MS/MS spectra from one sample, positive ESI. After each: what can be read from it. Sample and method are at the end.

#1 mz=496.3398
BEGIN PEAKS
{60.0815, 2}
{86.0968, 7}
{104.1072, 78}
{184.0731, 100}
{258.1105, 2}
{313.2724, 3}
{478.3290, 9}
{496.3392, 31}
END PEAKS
lysophosphatidylcholine; LPC 16:0; C24H50NO7P; [M+H]+. It comes off at 404 s.
Peak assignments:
m/z 496.3392 C24H51NO7P+ precursor
m/z 478.3290 C24H49NO6P+
m/z 184.0731 C5H15NO4P+
m/z 104.1072 C5H14NO+
m/z 86.0968 C5H12N+

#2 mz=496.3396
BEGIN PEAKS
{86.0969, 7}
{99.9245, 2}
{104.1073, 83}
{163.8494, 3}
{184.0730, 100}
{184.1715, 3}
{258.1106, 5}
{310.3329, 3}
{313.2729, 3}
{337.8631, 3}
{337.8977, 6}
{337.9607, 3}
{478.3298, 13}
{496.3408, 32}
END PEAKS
Lipid: LPC 16:0 (C24H50NO7P, [M+H]+). It comes off at 399 s.
Peak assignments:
m/z 496.3408 C24H51NO7P+ precursor
m/z 478.3298 C24H49NO6P+
m/z 258.1106 C8H21NO6P+
m/z 184.0730 C5H15NO4P+
m/z 104.1073 C5H14NO+
m/z 86.0969 C5H12N+

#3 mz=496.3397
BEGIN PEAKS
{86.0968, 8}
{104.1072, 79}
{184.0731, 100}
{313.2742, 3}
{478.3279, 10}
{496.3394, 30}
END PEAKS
Level 3: LPC 16:0 | C24H50NO7P | [M+H]+. The spectrum gives chain length, not branching or attachment site. It comes off at 402 s.
Peak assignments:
m/z 496.3394 C24H51NO7P+ precursor
m/z 478.3279 C24H49NO6P+
m/z 184.0731 C5H15NO4P+
m/z 104.1072 C5H14NO+
m/z 86.0968 C5H12N+

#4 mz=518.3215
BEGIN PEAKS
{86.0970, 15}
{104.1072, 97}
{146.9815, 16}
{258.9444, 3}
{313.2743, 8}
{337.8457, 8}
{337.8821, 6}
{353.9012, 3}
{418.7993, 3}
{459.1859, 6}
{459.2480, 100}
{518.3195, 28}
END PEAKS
[M+Na]+ of LPC 16:0, C24H50NO7P; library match, given at the level the spectrum supports. Branching and the place of the chain on the backbone are not determined. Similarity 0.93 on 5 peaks. It comes off at 405 s.
Peak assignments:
m/z 518.3195 C24H50NNaO7P+ precursor
m/z 459.2480 C21H41NaO7P+
m/z 313.2743 C19H37O3+
m/z 146.9815 C2H5NaO4P+
m/z 104.1072 C5H14NO+
m/z 86.0970 C5H12N+

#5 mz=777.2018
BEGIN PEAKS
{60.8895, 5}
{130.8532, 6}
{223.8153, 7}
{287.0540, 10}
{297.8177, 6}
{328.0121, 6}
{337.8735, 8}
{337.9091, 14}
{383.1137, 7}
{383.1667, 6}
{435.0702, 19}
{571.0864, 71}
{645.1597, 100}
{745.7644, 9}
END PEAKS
No confident match or formula. It comes off at 318 s.

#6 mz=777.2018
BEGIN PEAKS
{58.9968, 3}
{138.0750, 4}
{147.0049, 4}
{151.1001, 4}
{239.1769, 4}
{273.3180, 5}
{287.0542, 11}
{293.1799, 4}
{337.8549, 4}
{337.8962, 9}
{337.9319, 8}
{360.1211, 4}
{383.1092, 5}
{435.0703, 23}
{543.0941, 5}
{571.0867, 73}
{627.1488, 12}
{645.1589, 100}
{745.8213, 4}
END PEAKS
No annotation. It comes off at 320 s.

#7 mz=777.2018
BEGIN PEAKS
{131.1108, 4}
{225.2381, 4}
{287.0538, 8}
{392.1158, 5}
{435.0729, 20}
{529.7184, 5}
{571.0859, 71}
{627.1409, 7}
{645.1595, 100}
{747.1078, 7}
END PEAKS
No confident match or formula. It comes off at 320 s.

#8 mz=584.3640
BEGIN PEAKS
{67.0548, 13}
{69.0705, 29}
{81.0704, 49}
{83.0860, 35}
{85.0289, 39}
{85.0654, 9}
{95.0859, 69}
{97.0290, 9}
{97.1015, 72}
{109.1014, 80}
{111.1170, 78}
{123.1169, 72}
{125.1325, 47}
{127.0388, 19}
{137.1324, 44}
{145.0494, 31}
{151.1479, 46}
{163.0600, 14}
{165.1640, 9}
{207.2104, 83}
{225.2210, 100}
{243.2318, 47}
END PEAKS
C27H54NO12+; most likely C27H50O12 as [M+NH4]+. No structure assigned. Confidence 0.98. It comes off at 325 s.
Peak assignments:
m/z 243.2318 C15H31O2+
m/z 225.2210 C15H29O+
m/z 207.2104 C15H27+
m/z 165.1640 C12H21+
m/z 163.0600 C6H11O5+
m/z 151.1479 C11H19+
m/z 145.0494 C6H9O4+
m/z 137.1324 C10H17+
m/z 127.0388 C6H7O3+
m/z 125.1325 C9H17+
m/z 123.1169 C9H15+
m/z 111.1170 C8H15+
m/z 109.1014 C8H13+
m/z 97.1015 C7H13+
m/z 97.0290 C5H5O2+
m/z 95.0859 C7H11+
m/z 85.0654 C5H9O+
m/z 85.0289 C4H5O2+
m/z 83.0860 C6H11+
m/z 81.0704 C6H9+
m/z 69.0705 C5H9+
m/z 67.0548 C5H7+

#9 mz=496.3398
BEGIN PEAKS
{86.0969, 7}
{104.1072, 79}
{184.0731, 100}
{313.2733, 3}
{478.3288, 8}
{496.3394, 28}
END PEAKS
[M+H]+ of LPC 16:0, C24H50NO7P (rule-based lipid annotation). It comes off at 402 s.
Peak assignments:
m/z 496.3394 C24H51NO7P+ precursor
m/z 478.3288 C24H49NO6P+
m/z 184.0731 C5H15NO4P+
m/z 104.1072 C5H14NO+
m/z 86.0969 C5H12N+

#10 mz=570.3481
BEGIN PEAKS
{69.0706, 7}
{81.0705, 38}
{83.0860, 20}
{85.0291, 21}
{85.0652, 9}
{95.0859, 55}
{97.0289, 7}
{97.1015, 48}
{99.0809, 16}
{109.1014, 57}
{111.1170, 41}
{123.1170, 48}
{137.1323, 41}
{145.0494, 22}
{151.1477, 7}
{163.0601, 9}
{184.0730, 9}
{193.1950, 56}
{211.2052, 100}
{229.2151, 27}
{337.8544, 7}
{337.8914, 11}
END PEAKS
C26H52NO12+; most likely C26H48O12 as [M+NH4]+. No structure assigned. Confidence 0.99. It comes off at 307 s.
Peak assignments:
m/z 211.2052 C14H27O+
m/z 193.1950 C14H25+
m/z 163.0601 C6H11O5+
m/z 151.1477 C11H19+
m/z 145.0494 C6H9O4+
m/z 137.1323 C10H17+
m/z 123.1170 C9H15+
m/z 111.1170 C8H15+
m/z 109.1014 C8H13+
m/z 99.0809 C6H11O+
m/z 97.1015 C7H13+
m/z 97.0289 C5H5O2+
m/z 95.0859 C7H11+
m/z 85.0652 C5H9O+
m/z 85.0291 C4H5O2+
m/z 83.0860 C6H11+
m/z 81.0705 C6H9+
m/z 69.0706 C5H9+

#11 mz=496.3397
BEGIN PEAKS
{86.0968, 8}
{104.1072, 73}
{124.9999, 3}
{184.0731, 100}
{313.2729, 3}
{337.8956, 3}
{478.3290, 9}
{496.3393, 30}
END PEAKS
lysophosphatidylcholine; LPC 16:0; C24H50NO7P; [M+H]+. It comes off at 400 s.
Peak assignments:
m/z 496.3393 C24H51NO7P+ precursor
m/z 478.3290 C24H49NO6P+
m/z 184.0731 C5H15NO4P+
m/z 104.1072 C5H14NO+
m/z 86.0968 C5H12N+

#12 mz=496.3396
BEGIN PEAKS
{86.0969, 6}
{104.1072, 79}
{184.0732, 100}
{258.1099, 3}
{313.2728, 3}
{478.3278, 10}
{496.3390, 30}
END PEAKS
Lipid: LPC 16:0 (C24H50NO7P, [M+H]+). It comes off at 401 s.
Peak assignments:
m/z 496.3390 C24H51NO7P+ precursor
m/z 478.3278 C24H49NO6P+
m/z 184.0732 C5H15NO4P+
m/z 104.1072 C5H14NO+
m/z 86.0969 C5H12N+

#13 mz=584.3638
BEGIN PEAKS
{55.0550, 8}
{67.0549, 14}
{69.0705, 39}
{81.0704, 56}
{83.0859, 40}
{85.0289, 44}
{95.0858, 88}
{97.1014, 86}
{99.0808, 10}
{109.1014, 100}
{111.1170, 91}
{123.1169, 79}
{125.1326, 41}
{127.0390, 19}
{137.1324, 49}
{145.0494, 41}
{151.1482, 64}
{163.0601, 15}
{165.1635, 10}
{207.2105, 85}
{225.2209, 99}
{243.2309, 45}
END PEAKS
C27H54NO12+; most likely C27H50O12 as [M+NH4]+. No structure assigned. Confidence 0.98. It comes off at 323 s.
Peak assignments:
m/z 243.2309 C15H31O2+
m/z 225.2209 C15H29O+
m/z 207.2105 C15H27+
m/z 165.1635 C12H21+
m/z 163.0601 C6H11O5+
m/z 151.1482 C11H19+
m/z 145.0494 C6H9O4+
m/z 137.1324 C10H17+
m/z 127.0390 C6H7O3+
m/z 125.1326 C9H17+
m/z 123.1169 C9H15+
m/z 111.1170 C8H15+
m/z 109.1014 C8H13+
m/z 99.0808 C6H11O+
m/z 97.1014 C7H13+
m/z 95.0858 C7H11+
m/z 85.0289 C4H5O2+
m/z 83.0859 C6H11+
m/z 81.0704 C6H9+
m/z 69.0705 C5H9+
m/z 67.0549 C5H7+
m/z 55.0550 C4H7+

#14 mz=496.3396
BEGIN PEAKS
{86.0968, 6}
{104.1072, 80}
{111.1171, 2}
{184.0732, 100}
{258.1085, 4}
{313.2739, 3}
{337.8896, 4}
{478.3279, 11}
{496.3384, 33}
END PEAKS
LPC 16:0, C24H50NO7P, [M+H]+; lysophosphatidylcholine by its class-specific fragments. It comes off at 400 s.
Peak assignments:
m/z 496.3384 C24H51NO7P+ precursor
m/z 478.3279 C24H49NO6P+
m/z 184.0732 C5H15NO4P+
m/z 104.1072 C5H14NO+
m/z 86.0968 C5H12N+

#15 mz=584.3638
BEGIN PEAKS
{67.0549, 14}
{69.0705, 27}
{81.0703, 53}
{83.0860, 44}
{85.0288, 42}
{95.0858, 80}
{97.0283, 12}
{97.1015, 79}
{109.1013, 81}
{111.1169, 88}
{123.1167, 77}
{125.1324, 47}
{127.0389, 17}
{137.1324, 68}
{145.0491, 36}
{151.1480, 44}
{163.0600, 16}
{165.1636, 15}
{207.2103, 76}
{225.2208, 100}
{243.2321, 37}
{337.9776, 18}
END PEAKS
C27H54NO12+; most likely C27H50O12 as [M+NH4]+. No structure assigned. Confidence 0.98. It comes off at 325 s.
Peak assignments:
m/z 243.2321 C15H31O2+
m/z 225.2208 C15H29O+
m/z 207.2103 C15H27+
m/z 165.1636 C12H21+
m/z 163.0600 C6H11O5+
m/z 151.1480 C11H19+
m/z 145.0491 C6H9O4+
m/z 137.1324 C10H17+
m/z 127.0389 C6H7O3+
m/z 125.1324 C9H17+
m/z 123.1167 C9H15+
m/z 111.1169 C8H15+
m/z 109.1013 C8H13+
m/z 97.1015 C7H13+
m/z 97.0283 C5H5O2+
m/z 95.0858 C7H11+
m/z 85.0288 C4H5O2+
m/z 83.0860 C6H11+
m/z 81.0703 C6H9+
m/z 69.0705 C5H9+
m/z 67.0549 C5H7+

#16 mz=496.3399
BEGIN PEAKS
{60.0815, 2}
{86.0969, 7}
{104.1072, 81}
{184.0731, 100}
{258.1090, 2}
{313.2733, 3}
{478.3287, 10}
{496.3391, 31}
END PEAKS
Lipid: LPC 16:0 (C24H50NO7P, [M+H]+). It comes off at 405 s.
Peak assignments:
m/z 496.3391 C24H51NO7P+ precursor
m/z 478.3287 C24H49NO6P+
m/z 184.0731 C5H15NO4P+
m/z 104.1072 C5H14NO+
m/z 86.0969 C5H12N+

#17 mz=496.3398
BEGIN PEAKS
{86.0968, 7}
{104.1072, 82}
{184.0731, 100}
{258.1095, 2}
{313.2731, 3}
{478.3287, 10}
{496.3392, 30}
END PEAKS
Level 3: LPC 16:0 | C24H50NO7P | [M+H]+. It comes off at 405 s.
Peak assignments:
m/z 496.3392 C24H51NO7P+ precursor
m/z 478.3287 C24H49NO6P+
m/z 184.0731 C5H15NO4P+
m/z 104.1072 C5H14NO+
m/z 86.0968 C5H12N+

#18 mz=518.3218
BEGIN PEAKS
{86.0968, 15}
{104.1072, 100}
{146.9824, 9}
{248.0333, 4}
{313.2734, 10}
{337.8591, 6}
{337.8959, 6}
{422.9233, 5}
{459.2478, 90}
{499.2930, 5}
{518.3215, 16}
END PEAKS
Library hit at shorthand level: LPC 16:0 | C24H50NO7P | [M+Na]+. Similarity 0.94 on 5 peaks. It comes off at 404 s.
Peak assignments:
m/z 518.3215 C24H50NNaO7P+ precursor
m/z 459.2478 C21H41NaO7P+
m/z 313.2734 C19H37O3+
m/z 146.9824 C2H5NaO4P+
m/z 104.1072 C5H14NO+
m/z 86.0968 C5H12N+

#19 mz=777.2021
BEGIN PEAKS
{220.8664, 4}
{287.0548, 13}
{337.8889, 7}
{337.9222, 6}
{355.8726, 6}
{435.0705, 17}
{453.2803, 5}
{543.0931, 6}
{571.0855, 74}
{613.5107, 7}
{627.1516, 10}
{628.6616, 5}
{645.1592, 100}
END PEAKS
Not annotated. It comes off at 319 s.

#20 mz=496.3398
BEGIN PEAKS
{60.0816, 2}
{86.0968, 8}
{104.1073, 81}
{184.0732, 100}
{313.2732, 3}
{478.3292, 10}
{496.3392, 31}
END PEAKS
Fragments are those of a lysophosphatidylcholine. Mass fits LPC 16:0, C24H50NO7P, as [M+H]+. Branching and the place of the chain on the backbone are not determined. It comes off at 403 s.
Peak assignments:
m/z 496.3392 C24H51NO7P+ precursor
m/z 478.3292 C24H49NO6P+
m/z 184.0732 C5H15NO4P+
m/z 104.1073 C5H14NO+
m/z 86.0968 C5H12N+

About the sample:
Species: Theobroma cacao
Mass spectrometer: Orbitrap Fusion
Material: flower
Setting: botanical garden, adult live plants
Dataset: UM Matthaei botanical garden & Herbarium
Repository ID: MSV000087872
